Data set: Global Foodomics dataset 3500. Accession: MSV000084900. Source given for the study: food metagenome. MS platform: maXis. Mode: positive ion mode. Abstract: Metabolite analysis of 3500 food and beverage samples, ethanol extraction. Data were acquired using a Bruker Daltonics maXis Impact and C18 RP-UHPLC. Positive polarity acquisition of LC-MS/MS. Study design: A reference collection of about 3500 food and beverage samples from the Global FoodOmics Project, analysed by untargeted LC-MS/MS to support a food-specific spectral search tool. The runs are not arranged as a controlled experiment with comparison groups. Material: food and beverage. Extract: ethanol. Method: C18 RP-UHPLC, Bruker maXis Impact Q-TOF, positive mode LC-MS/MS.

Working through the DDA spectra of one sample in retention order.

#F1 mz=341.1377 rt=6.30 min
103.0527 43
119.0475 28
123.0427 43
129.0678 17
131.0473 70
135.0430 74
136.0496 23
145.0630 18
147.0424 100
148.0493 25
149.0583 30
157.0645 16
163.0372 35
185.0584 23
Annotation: Ion formula C20H21O5+; adduct and structure open. Confidence 1.00.

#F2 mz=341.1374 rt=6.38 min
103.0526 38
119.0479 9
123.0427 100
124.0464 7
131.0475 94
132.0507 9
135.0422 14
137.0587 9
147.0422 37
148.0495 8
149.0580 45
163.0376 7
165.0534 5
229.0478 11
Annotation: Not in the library, but it fragments like hirsutanone (O=C(C=CCCc1ccc(O)c(O)c1)CCc1ccc(O)c(O)c1) offset by +12.0000 = +C. Formula C20H20O5, [M+H]+. The formula is firmer than the structure.

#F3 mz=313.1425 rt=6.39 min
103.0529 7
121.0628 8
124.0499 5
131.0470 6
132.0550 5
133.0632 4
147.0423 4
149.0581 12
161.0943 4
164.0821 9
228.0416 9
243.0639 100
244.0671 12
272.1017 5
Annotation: Ion formula C19H21O4+; adduct and structure open. Confidence 0.98.

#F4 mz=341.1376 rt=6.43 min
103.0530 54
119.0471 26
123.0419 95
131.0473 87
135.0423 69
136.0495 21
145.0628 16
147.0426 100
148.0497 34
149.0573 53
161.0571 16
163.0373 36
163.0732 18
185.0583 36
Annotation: Ion formula C20H21O5+; adduct and structure open. Confidence 1.00.

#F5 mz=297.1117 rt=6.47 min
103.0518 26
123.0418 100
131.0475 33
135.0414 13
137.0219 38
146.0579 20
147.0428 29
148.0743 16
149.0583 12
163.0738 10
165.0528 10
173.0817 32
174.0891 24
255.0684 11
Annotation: Ion formula C18H17O4+; adduct and structure open. Confidence 0.90.

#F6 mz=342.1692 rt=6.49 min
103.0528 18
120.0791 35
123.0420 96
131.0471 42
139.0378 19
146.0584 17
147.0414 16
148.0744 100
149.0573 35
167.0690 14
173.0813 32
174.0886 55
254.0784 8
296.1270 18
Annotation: Ion formula C20H24NO4+; adduct and structure open. Confidence 0.93.

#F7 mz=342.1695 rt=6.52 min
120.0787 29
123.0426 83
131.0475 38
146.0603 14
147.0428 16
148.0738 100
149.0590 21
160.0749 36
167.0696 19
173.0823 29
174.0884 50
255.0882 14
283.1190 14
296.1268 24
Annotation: Ion formula C20H24NO4+; adduct and structure open. Confidence 0.93.

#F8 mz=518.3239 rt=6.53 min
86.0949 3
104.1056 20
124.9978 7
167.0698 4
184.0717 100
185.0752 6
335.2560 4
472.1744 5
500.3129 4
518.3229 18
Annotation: LPC 18:3, C26H48NO7P, [M+H]+; lysophosphatidylcholine by its class-specific fragments. Double-bond position and branching are not determined.

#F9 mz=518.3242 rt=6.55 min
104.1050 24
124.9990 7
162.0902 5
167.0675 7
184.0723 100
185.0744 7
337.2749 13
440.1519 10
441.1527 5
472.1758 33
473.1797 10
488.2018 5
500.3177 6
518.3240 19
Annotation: LPC 18:3, C26H48NO7P, [M+H]+; lysophosphatidylcholine by its class-specific fragments.

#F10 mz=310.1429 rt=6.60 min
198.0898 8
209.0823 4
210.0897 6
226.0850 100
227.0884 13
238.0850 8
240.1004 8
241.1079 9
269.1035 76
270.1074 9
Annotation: C19H20NO3+; most likely C19H19NO3 as [M+H]+. No structure assigned. Confidence 0.90.

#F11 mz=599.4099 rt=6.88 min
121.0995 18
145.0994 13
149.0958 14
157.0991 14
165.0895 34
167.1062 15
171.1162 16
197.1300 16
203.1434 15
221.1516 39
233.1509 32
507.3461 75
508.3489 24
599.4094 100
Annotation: Ion formula C40H55O4+; adduct and structure open. Class: Prenol lipids. Confidence 0.95.

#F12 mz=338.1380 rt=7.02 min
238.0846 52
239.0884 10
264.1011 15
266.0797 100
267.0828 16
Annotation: Ion formula C20H20NO4+; adduct and structure open. Confidence 0.98.
